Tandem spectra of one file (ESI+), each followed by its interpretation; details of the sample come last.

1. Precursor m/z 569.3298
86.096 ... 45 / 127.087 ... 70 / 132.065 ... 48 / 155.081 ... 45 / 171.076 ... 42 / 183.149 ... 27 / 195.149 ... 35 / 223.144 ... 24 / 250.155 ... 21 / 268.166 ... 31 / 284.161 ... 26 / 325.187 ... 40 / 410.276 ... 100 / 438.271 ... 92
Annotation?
C26H45N6O8+; most likely C26H44N6O8 as [M+H]+. No structure assigned. Likely class: Polypeptides. tR 4.3 min.
Peak formulas, by exact mass: 86.096 C5H12N+; 127.087 C6H11N2O+; 132.065 C5H10NO3+; 155.081 C7H11N2O2+; 171.076 C7H11N2O3+; 183.149 C10H19N2O+; 195.149 C11H19N2O+; 223.144 C12H19N2O2+; 250.155 C13H20N3O2+; 268.166 C13H22N3O3+; 284.161 C13H22N3O4+; 325.187 C15H25N4O4+; 438.271 C21H36N5O5+ (C5H9NO3 lost)

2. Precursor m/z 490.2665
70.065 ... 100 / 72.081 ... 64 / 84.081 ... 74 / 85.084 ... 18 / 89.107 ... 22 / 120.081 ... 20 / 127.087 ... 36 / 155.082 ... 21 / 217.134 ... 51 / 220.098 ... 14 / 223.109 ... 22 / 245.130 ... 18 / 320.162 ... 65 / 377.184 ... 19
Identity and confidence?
C24H36N5O6+; most likely C24H35N5O6 as [M+H]+. No structure assigned. Likely class: Polypeptides. tR 4.3 min.
Peak formulas, by exact mass: 70.065 C4H8N+; 72.081 C4H10N+; 84.081 C5H10N+; 89.107 C4H13N2+; 120.081 C8H10N+; 127.087 C6H11N2O+; 155.082 C7H11N2O2+; 217.134 C13H17N2O+; 220.098 C12H14NO3+; 223.109 C11H15N2O3+; 245.130 C14H17N2O2+; 320.162 C18H24O5+•

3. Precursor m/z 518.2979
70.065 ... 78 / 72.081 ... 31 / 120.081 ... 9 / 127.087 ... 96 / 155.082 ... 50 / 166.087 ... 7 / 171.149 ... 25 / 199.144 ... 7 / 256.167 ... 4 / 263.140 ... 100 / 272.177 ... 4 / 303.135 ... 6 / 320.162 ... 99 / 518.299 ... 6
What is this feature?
C26H40N5O6+; most likely C26H39N5O6 as [M+H]+. No structure assigned. Likely class: Polypeptides. tR 4.4 min.
Structure candidates for C26H39N5O6 [M+H]+, most likely first: CC(C)C(N)C(=O)NC(C(=O)NCC(=O)N1CCCC1C(=O)NC(Cc1ccccc1)C(=O)O)C(C)C (in silico), p=0.18; something else, p=0.82
Peak formulas, by exact mass: 70.065 C4H8N+; 72.081 C4H10N+; 120.081 C8H10N+; 127.087 C6H11N2O+; 155.082 C7H11N2O2+; 166.087 C9H12NO2+; 171.149 C9H19N2O+; 199.144 C10H19N2O2+; 256.167 C12H22N3O3+; 263.140 C14H19N2O3+; 518.299 C26H40N5O6+ (precursor)

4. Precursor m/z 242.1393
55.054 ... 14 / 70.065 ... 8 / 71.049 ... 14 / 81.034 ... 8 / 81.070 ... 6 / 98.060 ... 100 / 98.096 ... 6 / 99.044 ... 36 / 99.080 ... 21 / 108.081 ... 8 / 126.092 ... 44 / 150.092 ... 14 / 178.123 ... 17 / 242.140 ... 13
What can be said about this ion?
The ion is C12H20NO4+. tR 4.4 min.
Peak formulas, by exact mass: 55.054 C4H7+ (C8H13NO4 lost); 70.065 C4H8N+ (C8H12O4 lost); 71.049 C4H7O+ (C8H13NO3 lost); 81.034 C5H5O+ (C7H15NO3 lost); 81.070 C6H9+ (C6H11NO4 lost); 98.060 C5H8NO+ (C7H12O3 lost); 98.096 C6H12N+ (C6H8O4 lost); 99.044 C5H7O2+ (C7H13NO2 lost); 99.080 C6H11O+ (C6H9NO3 lost); 108.081 C7H10N+ (C5H10O4 lost); 126.092 C7H12NO+ (C5H8O3 lost); 150.092 C9H12NO+ (C3H8O3 lost); 178.123 C11H16NO+ (CH2O2 + H2O lost); 242.140 C12H20NO4+ (precursor)

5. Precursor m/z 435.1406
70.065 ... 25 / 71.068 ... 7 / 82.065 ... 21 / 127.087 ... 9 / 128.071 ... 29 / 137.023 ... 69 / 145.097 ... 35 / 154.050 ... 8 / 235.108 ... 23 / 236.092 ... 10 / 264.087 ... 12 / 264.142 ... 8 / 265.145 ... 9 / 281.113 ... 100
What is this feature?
C20H23N2O9+; most likely C20H22N2O9 as [M+H]+. No structure assigned. tR 4.4 min.
Peak formulas, by exact mass: 70.065 C4H8N+; 82.065 C5H8N+; 127.087 C6H11N2O+; 128.071 C6H10NO2+; 137.023 C7H5O3+; 145.097 C6H13N2O2+; 154.050 C7H8NO3+; 235.108 C12H15N2O3+; 236.092 C12H14NO4+ (C8H9NO5 lost); 264.087 C13H14NO5+ (C7H9NO4 lost); 281.113 C13H17N2O5+ (C7H6O4 lost)

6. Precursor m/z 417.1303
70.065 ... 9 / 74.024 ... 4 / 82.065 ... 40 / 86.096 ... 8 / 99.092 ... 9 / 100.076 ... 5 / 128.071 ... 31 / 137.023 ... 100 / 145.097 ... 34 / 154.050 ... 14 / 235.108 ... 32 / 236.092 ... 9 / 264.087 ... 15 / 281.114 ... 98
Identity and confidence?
The ion is C20H21N2O8+. This ion alone may not settle the call. tR 4.4 min.
Peak formulas, by exact mass: 70.065 C4H8N+; 74.024 C2H4NO2+; 82.065 C5H8N+; 86.096 C5H12N+; 99.092 C5H11N2+; 100.076 C5H10NO+; 128.071 C6H10NO2+; 137.023 C7H5O3+; 145.097 C6H13N2O2+; 154.050 C7H8NO3+; 235.108 C12H15N2O3+ (C8H6O5 lost); 236.092 C12H14NO4+ (C8H7NO4 lost); 264.087 C13H14NO5+ (C7H7NO3 lost); 281.114 C13H17N2O5+ (C7H4O3 lost)

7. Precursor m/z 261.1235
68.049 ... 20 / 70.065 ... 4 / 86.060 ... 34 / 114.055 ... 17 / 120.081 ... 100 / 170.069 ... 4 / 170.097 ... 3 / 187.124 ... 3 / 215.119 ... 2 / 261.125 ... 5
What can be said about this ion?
C14H16N2O3, [M+H]+: cyclo(Phe-4-Hyp) or an isomer (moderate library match). O=C1NC(Cc2ccccc2)C(=O)N2CC(O)CC12 Could also be cyclo(-L-Phe-D-6-Hyp) (O=C1C(Cc2ccccc2)NC(=O)C2(O)CCCN12). Class: Carboxylic acids and derivatives. tR 4.4 min.
Peak formulas, by exact mass: 68.049 C4H6N+ (C10H11NO3 lost); 70.065 C4H8N+ (C10H9NO3 lost); 86.060 C4H8NO+ (C10H9NO2 lost); 114.055 C5H8NO2+ (C9H9NO lost); 120.081 C8H10N+ (C6H7NO3 lost); 187.124 C12H15N2+ (C2H2O3 lost); 215.119 C13H15N2O+ (CH2O2 lost); 261.125 C14H17N2O3+ (precursor)

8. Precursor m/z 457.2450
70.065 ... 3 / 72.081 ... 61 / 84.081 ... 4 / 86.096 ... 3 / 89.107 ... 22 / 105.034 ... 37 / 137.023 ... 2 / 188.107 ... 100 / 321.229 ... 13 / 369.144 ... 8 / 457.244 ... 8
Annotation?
C24H33N4O5+; most likely C24H32N4O5 as [M+H]+. No structure assigned. Likely class: Benzene and substituted derivatives. tR 4.4 min.
Structure candidates for C24H32N4O5 [M+H]+, most likely first: NCCCCNC(=O)C(CCCCNC(=O)c1ccccc1)NC(=O)c1cccc(O)c1O (in silico), p=0.16; something else, p=0.84
Peak formulas, by exact mass: 72.081 C4H10N+; 84.081 C5H10N+; 89.107 C4H13N2+; 105.034 C7H5O+; 188.107 C12H14NO+; 321.229 C17H29N4O2+ (C7H4O3 lost); 369.144 C20H21N2O5+ (C4H12N2 lost); 457.244 C24H33N4O5+ (precursor)

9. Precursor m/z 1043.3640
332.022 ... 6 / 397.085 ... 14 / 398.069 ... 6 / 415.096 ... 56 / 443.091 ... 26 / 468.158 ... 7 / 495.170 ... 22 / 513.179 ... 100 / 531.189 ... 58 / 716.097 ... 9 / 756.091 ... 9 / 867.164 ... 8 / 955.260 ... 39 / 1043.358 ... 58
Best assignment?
Unknown. tR 4.4 min.

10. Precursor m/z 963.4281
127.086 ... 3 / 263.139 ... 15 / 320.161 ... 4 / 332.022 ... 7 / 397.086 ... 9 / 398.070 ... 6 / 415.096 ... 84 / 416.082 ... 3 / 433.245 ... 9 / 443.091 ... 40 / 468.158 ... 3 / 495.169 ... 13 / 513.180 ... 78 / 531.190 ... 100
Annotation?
Unassigned. tR 4.5 min.

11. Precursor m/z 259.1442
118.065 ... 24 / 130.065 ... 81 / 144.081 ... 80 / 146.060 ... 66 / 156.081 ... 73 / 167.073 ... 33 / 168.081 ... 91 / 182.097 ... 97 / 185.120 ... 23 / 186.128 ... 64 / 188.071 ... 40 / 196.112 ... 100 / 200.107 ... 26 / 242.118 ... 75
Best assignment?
C15H19N2O2+; most likely C15H18N2O2 as [M+H]+. No structure assigned. tR 4.5 min.
Structure candidates for C15H18N2O2 [M+H]+, most likely first: CCCC1NC(C(=O)O)Cc2c1[nH]c1ccccc21, p=0.29; CCC1(C)NC(C(=O)O)Cc2c1[nH]c1ccccc21, p=0.09; CC(C)C1NC(C(=O)O)Cc2c1[nH]c1ccccc21, p=0.05; something else, p=0.57
Peak formulas, by exact mass: 118.065 C8H8N+ (C7H11NO2 lost); 130.065 C9H8N+ (C6H11NO2 lost); 144.081 C10H10N+ (C5H9NO2 lost); 146.060 C9H8NO+ (C6H11NO lost); 156.081 C11H10N+ (C4H9NO2 lost); 167.073 C12H9N+•; 168.081 C12H10N+ (C3H9NO2 lost); 182.097 C13H12N+ (C2H7NO2 lost); 185.120 C13H15N+•; 186.128 C13H16N+ (C2H3NO2 lost); 188.071 C11H10NO2+ (C4H9N lost); 196.112 C14H14N+ (CH5NO2 lost); 200.107 C13H14NO+ (C2H5NO lost); 242.118 C15H16NO2+ (NH3 lost)

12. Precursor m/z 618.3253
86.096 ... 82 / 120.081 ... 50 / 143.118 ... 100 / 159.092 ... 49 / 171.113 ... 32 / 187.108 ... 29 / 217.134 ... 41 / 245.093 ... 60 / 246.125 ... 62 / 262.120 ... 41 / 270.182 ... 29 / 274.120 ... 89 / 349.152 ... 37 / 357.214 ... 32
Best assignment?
C29H44N7O8+; most likely C29H43N7O8 as [M+H]+. No structure assigned. Likely class: Polypeptides. tR 4.5 min.
Peak formulas, by exact mass: 86.096 C5H12N+; 120.081 C8H10N+; 143.118 C7H15N2O+; 159.092 C10H11N2+; 171.113 C8H15N2O2+; 187.108 C8H15N2O3+; 217.134 C13H17N2O+; 262.120 C13H16N3O3+; 274.120 C16H18O4+•

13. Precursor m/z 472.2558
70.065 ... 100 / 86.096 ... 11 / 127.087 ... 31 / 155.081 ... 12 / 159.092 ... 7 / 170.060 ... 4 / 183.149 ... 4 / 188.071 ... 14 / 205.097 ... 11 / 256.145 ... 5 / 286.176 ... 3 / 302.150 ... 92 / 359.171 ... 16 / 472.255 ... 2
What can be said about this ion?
C24H34N5O5+; most likely C24H33N5O5 as [M+H]+. No structure assigned. Likely class: Polypeptides. tR 4.5 min.
Structure candidates for C24H33N5O5 [M+H]+, most likely first: CC(C)CC(N)C(=O)NCC(=O)N1CCCC1C(=O)NC(Cc1c[nH]c2ccccc12)C(=O)O (in silico), p=0.17; CCC(C)C(N)C(=O)NCC(=O)N1CCCC1C(=O)NC(Cc1c[nH]c2ccccc12)C(=O)O (in silico), p=0.03; something else, p=0.80
Peak formulas, by exact mass: 70.065 C4H8N+; 86.096 C5H12N+; 127.087 C6H11N2O+; 155.081 C7H11N2O2+; 159.092 C10H11N2+; 183.149 C10H19N2O+; 188.071 C11H10NO2+; 205.097 C11H13N2O2+; 256.145 C15H18N3O+; 302.150 C16H20N3O3+ (C8H14N2O2 lost); 359.171 C18H23N4O4+ (C6H11NO lost); 472.255 C24H34N5O5+ (precursor)

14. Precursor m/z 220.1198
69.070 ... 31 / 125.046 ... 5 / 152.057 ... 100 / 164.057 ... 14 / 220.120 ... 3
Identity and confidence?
The ion is C10H14N5O+. tR 4.5 min.
Peak formulas, by exact mass: 69.070 C5H9+ (C5H5N5O lost); 125.046 C4H5N4O+ (C6H9N lost); 152.057 C5H6N5O+ (C5H8 lost); 164.057 C6H6N5O+ (C4H8 lost); 220.120 C10H14N5O+ (precursor)

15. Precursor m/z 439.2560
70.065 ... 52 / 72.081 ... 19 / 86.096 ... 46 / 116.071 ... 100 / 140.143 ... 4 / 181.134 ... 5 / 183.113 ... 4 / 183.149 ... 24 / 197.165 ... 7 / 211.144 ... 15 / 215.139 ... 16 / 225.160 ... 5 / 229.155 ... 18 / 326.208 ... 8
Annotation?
C21H35N4O6+; most likely C21H34N4O6 as [M+H]+. No structure assigned. tR 4.5 min.
Peak formulas, by exact mass: 70.065 C4H8N+; 72.081 C4H10N+; 86.096 C5H12N+; 116.071 C5H10NO2+; 181.134 C10H17N2O+; 183.113 C9H15N2O2+; 183.149 C10H19N2O+; 197.165 C11H21N2O+; 211.144 C11H19N2O2+; 215.139 C10H19N2O3+; 225.160 C12H21N2O2+; 229.155 C11H21N2O3+; 326.208 C16H28N3O4+ (C5H7NO2 lost)

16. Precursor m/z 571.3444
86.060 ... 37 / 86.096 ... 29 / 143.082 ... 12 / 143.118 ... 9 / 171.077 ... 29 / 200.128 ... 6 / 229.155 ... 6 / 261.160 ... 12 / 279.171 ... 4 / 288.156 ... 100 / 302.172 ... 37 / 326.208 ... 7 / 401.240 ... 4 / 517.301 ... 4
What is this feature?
C26H47N6O8+; most likely C26H46N6O8 as [M+H]+. No structure assigned. Likely class: Carboxylic acids and derivatives. tR 4.5 min.
Peak formulas, by exact mass: 86.060 C4H8NO+; 86.096 C5H12N+; 143.082 C6H11N2O2+; 143.118 C7H15N2O+; 171.077 C7H11N2O3+; 200.128 C10H18NO3+; 229.155 C11H21N2O3+; 261.160 C15H21N2O2+; 279.171 C15H23N2O3+; 288.156 C12H22N3O5+; 302.172 C13H24N3O5+; 326.208 C16H28N3O4+; 401.240 C18H33N4O6+ (C8H14N2O2 lost)

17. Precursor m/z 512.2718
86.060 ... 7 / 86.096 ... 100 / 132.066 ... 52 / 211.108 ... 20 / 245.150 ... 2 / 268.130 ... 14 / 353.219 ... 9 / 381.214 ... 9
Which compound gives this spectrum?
C23H38N5O8+; most likely C23H37N5O8 as [M+H]+. No structure assigned. Likely class: Polypeptides. tR 4.6 min.
Peak formulas, by exact mass: 86.060 C4H8NO+; 86.096 C5H12N+; 132.066 C5H10NO3+; 211.108 C10H15N2O3+; 268.130 C12H18N3O4+; 381.214 C18H29N4O5+ (C5H9NO3 lost)

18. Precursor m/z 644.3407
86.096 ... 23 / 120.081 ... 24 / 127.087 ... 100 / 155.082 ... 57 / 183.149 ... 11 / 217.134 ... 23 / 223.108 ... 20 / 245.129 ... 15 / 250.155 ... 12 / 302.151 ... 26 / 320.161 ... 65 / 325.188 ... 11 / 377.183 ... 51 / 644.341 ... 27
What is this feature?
The ion is C31H46N7O8+. This ion alone may not settle the call. tR 4.6 min.
Peak formulas, by exact mass: 86.096 C5H12N+; 120.081 C8H10N+; 127.087 C6H11N2O+; 155.082 C7H11N2O2+; 183.149 C10H19N2O+; 217.134 C13H17N2O+; 223.108 C11H15N2O3+; 245.129 C14H17N2O2+; 250.155 C13H20N3O2+; 302.151 C16H20N3O3+; 325.188 C15H25N4O4+; 377.183 C18H25N4O5+; 644.341 C31H46N7O8+ (precursor)

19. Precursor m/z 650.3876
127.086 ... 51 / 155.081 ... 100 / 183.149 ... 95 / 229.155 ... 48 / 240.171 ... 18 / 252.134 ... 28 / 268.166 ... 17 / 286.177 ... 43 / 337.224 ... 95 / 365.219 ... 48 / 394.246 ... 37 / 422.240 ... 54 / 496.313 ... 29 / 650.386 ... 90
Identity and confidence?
C31H52N7O8+; most likely C31H51N7O8 as [M+H]+. No structure assigned. Likely class: Polypeptides. tR 4.6 min.
Peak formulas, by exact mass: 127.086 C6H11N2O+; 155.081 C7H11N2O2+; 183.149 C10H19N2O+; 229.155 C11H21N2O3+; 240.171 C12H22N3O2+; 252.134 C12H18N3O3+; 268.166 C13H22N3O3+; 337.224 C17H29N4O3+; 394.246 C19H32N5O4+; 422.240 C20H32N5O5+; 496.313 C24H42N5O6+ (C7H10N2O2 lost); 650.386 C31H52N7O8+ (precursor)

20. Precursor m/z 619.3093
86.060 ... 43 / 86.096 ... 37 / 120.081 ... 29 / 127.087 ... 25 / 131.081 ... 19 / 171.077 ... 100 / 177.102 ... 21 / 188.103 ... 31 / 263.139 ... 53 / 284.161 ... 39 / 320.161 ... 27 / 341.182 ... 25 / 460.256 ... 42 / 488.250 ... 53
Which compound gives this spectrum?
C29H43N6O9+; most likely C29H42N6O9 as [M+H]+. No structure assigned. Likely class: Carboxylic acids and derivatives. tR 4.6 min.
Structure candidates for C29H42N6O9 [M+H]+, most likely first: CC(C)CC(NC(=O)CNC(=O)C1CC(O)CN1C(=O)C(Cc1ccccc1)NC(=O)CN)C(=O)N1CC(O)CC1C(=O)O (in silico), p=0.12; CCC(C)C(NC(=O)CNC(=O)C1CC(O)CN1C(=O)C(Cc1ccccc1)NC(=O)CN)C(=O)N1CC(O)CC1C(=O)O (in silico), p=0.03; something else, p=0.85
Peak formulas, by exact mass: 86.060 C4H8NO+; 86.096 C5H12N+; 120.081 C8H10N+; 127.087 C6H11N2O+; 131.081 C5H11N2O2+; 171.077 C7H11N2O3+; 177.102 C10H13N2O+; 188.103 C7H14N3O3+; 263.139 C14H19N2O3+; 284.161 C13H22N3O4+; 320.161 C16H22N3O4+; 488.250 C24H34N5O6+ (C5H9NO3 lost)

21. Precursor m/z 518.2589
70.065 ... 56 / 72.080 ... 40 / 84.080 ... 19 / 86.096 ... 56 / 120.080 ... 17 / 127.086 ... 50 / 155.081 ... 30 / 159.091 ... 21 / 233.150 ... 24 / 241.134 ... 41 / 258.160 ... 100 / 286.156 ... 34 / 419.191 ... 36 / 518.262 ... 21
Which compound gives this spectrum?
C23H37N5NaO7+; most likely C23H37N5O7 as [M+Na]+. No structure assigned. Likely class: Polypeptides. This ion alone may not settle the call. tR 4.6 min.
Peak formulas, by exact mass: 70.065 C4H8N+; 72.080 C4H10N+; 84.080 C5H10N+; 86.096 C5H12N+; 120.080 C8H10N+; 127.086 C6H11N2O+; 155.081 C7H11N2O2+; 159.091 C10H11N2+; 233.150 C10H21N2O4+; 241.134 C15H17N2O+; 258.160 C15H20N3O+; 286.156 C16H20N3O2+; 518.262 C23H37N5NaO7+ (precursor)

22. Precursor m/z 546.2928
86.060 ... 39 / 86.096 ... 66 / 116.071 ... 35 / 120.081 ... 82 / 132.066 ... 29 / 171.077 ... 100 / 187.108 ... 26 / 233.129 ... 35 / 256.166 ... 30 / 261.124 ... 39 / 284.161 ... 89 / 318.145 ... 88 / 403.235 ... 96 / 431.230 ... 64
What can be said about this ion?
C27H40N5O7+; most likely C27H39N5O7 as [M+H]+. No structure assigned. tR 4.6 min.
Peak formulas, by exact mass: 86.060 C4H8NO+; 86.096 C5H12N+; 116.071 C5H10NO2+; 120.081 C8H10N+; 132.066 C5H10NO3+; 171.077 C7H11N2O3+; 187.108 C8H15N2O3+; 233.129 C13H17N2O2+; 256.166 C12H22N3O3+; 261.124 C14H17N2O3+; 284.161 C13H22N3O4+; 318.145 C16H20N3O4+; 403.235 C21H31N4O4+ (C6H9NO3 lost); 431.230 C22H31N4O5+ (C5H9NO2 lost)

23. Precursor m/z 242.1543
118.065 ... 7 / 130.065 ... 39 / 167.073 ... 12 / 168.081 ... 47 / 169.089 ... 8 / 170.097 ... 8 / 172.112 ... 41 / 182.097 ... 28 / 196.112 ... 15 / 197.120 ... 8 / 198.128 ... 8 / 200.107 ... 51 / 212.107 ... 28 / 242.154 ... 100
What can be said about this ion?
The ion is C16H20NO+. tR 4.6 min.
Peak formulas, by exact mass: 118.065 C8H8N+ (C8H12O lost); 130.065 C9H8N+ (C7H12O lost); 167.073 C12H9N+•; 168.081 C12H10N+ (C4H10O lost); 169.089 C12H11N+•; 170.097 C12H12N+ (C4H8O lost); 172.112 C12H14N+ (C4H6O lost); 182.097 C13H12N+ (C3H8O lost); 196.112 C14H14N+ (C2H6O lost); 197.120 C14H15N+•; 198.128 C14H16N+ (C2H4O lost); 200.107 C13H14NO+ (C3H6 lost); 212.107 C14H14NO+ (C2H6 lost); 242.154 C16H20NO+ (precursor)

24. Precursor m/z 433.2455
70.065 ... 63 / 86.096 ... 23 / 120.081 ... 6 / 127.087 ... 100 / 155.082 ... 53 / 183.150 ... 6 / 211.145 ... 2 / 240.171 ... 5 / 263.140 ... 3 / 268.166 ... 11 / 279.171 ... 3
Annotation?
C22H33N4O5+; most likely C22H32N4O5 as [M+H]+. No structure assigned. Likely class: Polypeptides. tR 4.6 min.
Peak formulas, by exact mass: 70.065 C4H8N+; 86.096 C5H12N+; 120.081 C8H10N+; 127.087 C6H11N2O+; 155.082 C7H11N2O2+; 183.150 C10H19N2O+; 240.171 C12H22N3O2+ (C10H11NO3 lost); 268.166 C13H22N3O3+ (C9H11NO2 lost)

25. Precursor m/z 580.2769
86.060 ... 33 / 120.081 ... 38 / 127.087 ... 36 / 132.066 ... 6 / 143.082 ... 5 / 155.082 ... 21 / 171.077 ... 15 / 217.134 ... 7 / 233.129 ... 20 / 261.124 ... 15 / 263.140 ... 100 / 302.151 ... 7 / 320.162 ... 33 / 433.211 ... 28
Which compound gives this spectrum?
C30H38N5O7+; most likely C30H37N5O7 as [M+H]+. No structure assigned. Likely class: Carboxylic acids and derivatives. tR 4.6 min.
Structure candidates for C30H37N5O7 [M+H]+, most likely first: NC(Cc1ccccc1)C(=O)N1CC(O)CC1C(=O)NCC(=O)N1CCCC1C(=O)NC(Cc1ccccc1)C(=O)O (in silico), p=0.20; NC(Cc1ccccc1)C(=O)N1CCC(O)C1C(=O)NCC(=O)N1CCCC1C(=O)NC(Cc1ccccc1)C(=O)O (in silico), p=0.03; something else, p=0.77
Peak formulas, by exact mass: 86.060 C4H8NO+; 120.081 C8H10N+; 127.087 C6H11N2O+; 132.066 C5H10NO3+; 143.082 C6H11N2O2+; 155.082 C7H11N2O2+; 171.077 C7H11N2O3+; 217.134 C13H17N2O+; 233.129 C13H17N2O2+; 261.124 C14H17N2O3+; 263.140 C14H19N2O3+; 302.151 C16H20N3O3+; 320.162 C16H22N3O4+

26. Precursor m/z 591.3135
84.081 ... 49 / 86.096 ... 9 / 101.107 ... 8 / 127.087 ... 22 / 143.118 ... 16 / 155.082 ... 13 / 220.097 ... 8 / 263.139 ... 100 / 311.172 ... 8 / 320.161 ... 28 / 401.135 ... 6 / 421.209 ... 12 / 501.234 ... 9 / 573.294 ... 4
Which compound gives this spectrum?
C28H43N6O8+; most likely C28H42N6O8 as [M+H]+. No structure assigned. Likely class: Polypeptides. tR 4.7 min.
Peak formulas, by exact mass: 84.081 C5H10N+; 86.096 C5H12N+; 101.107 C5H13N2+; 127.087 C6H11N2O+; 143.118 C7H15N2O+; 155.082 C7H11N2O2+; 220.097 C12H14NO3+; 263.139 C14H19N2O3+; 311.172 C14H23N4O4+; 320.161 C16H22N3O4+; 401.135 C20H21N2O7+ (C8H22N4O lost); 421.209 C20H29N4O6+ (C8H14N2O2 lost); 501.234 C25H33N4O7+ (C3H10N2O lost)

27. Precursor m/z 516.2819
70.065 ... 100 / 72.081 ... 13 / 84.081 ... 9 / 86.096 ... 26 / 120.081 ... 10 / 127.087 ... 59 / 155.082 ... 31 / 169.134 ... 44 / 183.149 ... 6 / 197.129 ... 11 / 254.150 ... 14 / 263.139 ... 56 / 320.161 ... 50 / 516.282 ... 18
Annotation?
C26H38N5O6+; most likely C26H37N5O6 as [M+H]+. No structure assigned. Likely class: Polypeptides. tR 4.7 min.
Structure candidates for C26H37N5O6 [M+H]+, most likely first: CC(C)C(NC(=O)C1CCCN1)C(=O)NCC(=O)N1CCCC1C(=O)NC(Cc1ccccc1)C(=O)O (in silico), p=0.17; something else, p=0.83
Peak formulas, by exact mass: 70.065 C4H8N+; 72.081 C4H10N+; 84.081 C5H10N+; 86.096 C5H12N+; 120.081 C8H10N+; 127.087 C6H11N2O+; 155.082 C7H11N2O2+; 169.134 C9H17N2O+; 183.149 C10H19N2O+; 197.129 C10H17N2O2+; 254.150 C12H20N3O3+; 263.139 C14H19N2O3+; 320.161 C16H22N3O4+ (C10H16N2O2 lost); 516.282 C26H38N5O6+ (precursor)

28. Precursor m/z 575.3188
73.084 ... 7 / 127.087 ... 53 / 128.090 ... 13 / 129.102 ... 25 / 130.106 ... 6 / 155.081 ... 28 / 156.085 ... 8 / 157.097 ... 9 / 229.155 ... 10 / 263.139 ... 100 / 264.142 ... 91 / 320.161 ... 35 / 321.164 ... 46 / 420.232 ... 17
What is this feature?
C28H43N6O7+; most likely C28H42N6O7 as [M+H]+. No structure assigned. Likely class: Polypeptides. tR 4.7 min.
Structure candidates for C28H42N6O7 [M+H]+, most likely first: CC(C)C(NC(=O)CN)C(=O)NC(C(=O)NCC(=O)N1CCCC1C(=O)NC(Cc1ccccc1)C(=O)O)C(C)C (in silico), p=0.13; CC(C)C(N)C(=O)NCC(=O)NC(C(=O)NCC(=O)N1CCCC1C(=O)NC(Cc1ccccc1)C(=O)O)C(C)C (in silico), p=0.04; something else, p=0.83
Peak formulas, by exact mass: 127.087 C6H11N2O+; 129.102 C6H13N2O+; 155.081 C7H11N2O2+; 157.097 C7H13N2O2+; 229.155 C11H21N2O3+; 263.139 C14H19N2O3+; 320.161 C16H22N3O4+; 420.232 C16H32N6O7+•

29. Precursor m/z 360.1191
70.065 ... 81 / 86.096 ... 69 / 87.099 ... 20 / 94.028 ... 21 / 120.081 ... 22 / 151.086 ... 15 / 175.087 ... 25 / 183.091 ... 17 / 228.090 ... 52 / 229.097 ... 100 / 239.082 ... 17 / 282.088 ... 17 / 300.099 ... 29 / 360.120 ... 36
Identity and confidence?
The ion is C17H18N3O6+. This ion alone may not settle the call. tR 4.7 min.
Peak formulas, by exact mass: 70.065 C4H8N+; 86.096 C5H12N+; 94.028 C5H4NO+; 120.081 C8H10N+; 151.086 C8H11N2O+; 175.087 C10H11N2O+ (C7H7NO5 lost); 183.091 C12H11N2+ (C5H7NO6 lost); 228.090 C13H12N2O2+•; 229.097 C13H13N2O2+ (C4H5NO4 lost); 239.082 C14H11N2O2+ (C3H7NO4 lost); 282.088 C15H12N3O3+ (C2H6O3 lost); 300.099 C15H14N3O4+ (C2H4O2 lost); 360.120 C17H18N3O6+ (precursor)

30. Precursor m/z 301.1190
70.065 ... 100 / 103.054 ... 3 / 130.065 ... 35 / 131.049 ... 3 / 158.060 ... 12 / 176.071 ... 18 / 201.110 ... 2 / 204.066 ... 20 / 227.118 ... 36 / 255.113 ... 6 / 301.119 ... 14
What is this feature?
C16H17N2O4+; most likely C16H16N2O4 as [M+H]+. No structure assigned. tR 4.7 min.
Peak formulas, by exact mass: 70.065 C4H8N+; 130.065 C9H8N+ (C7H9NO4 lost); 158.060 C10H8NO+ (C6H9NO3 lost); 176.071 C10H10NO2+ (C6H7NO2 lost); 204.066 C11H10NO3+ (C5H7NO lost); 227.118 C14H15N2O+ (C2H2O3 lost); 255.113 C15H15N2O2+ (CH2O2 lost); 301.119 C16H17N2O4+ (precursor)

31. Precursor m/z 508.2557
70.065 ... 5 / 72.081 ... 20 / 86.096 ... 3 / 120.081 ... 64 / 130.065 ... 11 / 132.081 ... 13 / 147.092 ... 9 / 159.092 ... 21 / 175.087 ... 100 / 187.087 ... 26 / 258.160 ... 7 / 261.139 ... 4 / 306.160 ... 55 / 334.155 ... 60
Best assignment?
C27H34N5O5+; most likely C27H33N5O5 as [M+H]+. No structure assigned. Likely class: Polypeptides. tR 4.7 min.
Structure candidates for C27H33N5O5 [M+H]+, most likely first: CC(C)C(NC(=O)C(Cc1c[nH]c2ccccc12)NC(=O)C(N)Cc1ccccc1)C(=O)NCC(=O)O (in silico), p=0.19; something else, p=0.81
Peak formulas, by exact mass: 70.065 C4H8N+; 72.081 C4H10N+; 120.081 C8H10N+; 130.065 C9H8N+; 132.081 C9H10N+; 147.092 C9H11N2+; 159.092 C10H11N2+; 175.087 C10H11N2O+; 187.087 C11H11N2O+; 258.160 C15H20N3O+; 306.160 C19H20N3O+; 334.155 C20H20N3O2+ (C7H14N2O3 lost)

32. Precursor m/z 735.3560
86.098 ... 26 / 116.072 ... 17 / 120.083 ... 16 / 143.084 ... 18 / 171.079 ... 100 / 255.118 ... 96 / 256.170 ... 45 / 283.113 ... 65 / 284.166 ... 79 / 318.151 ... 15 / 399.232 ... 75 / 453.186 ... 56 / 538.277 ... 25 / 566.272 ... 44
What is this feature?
No annotation. tR 4.7 min.

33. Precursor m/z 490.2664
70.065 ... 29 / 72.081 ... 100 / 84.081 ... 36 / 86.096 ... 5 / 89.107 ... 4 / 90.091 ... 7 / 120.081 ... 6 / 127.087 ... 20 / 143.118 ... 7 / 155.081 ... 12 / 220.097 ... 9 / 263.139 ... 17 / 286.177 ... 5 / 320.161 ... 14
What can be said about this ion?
C24H36N5O6+; most likely C24H35N5O6 as [M+H]+. No structure assigned. Likely class: Polypeptides. tR 4.7 min.
Peak formulas, by exact mass: 70.065 C4H8N+; 72.081 C4H10N+; 84.081 C5H10N+; 86.096 C5H12N+; 90.091 C4H12NO+; 120.081 C8H10N+; 127.087 C6H11N2O+; 143.118 C7H15N2O+; 155.081 C7H11N2O2+; 220.097 C12H14NO3+; 263.139 C14H19N2O3+; 286.177 C13H24N3O4+; 320.161 C16H22N3O4+ (C8H14N2O2 lost)

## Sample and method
Source: Burkholderia
Acquired on: Orbitrap ID-X
Extract: butanol
Medium: 2S4G
Method: Orbitrap ID-X LC-MS/MS
Study: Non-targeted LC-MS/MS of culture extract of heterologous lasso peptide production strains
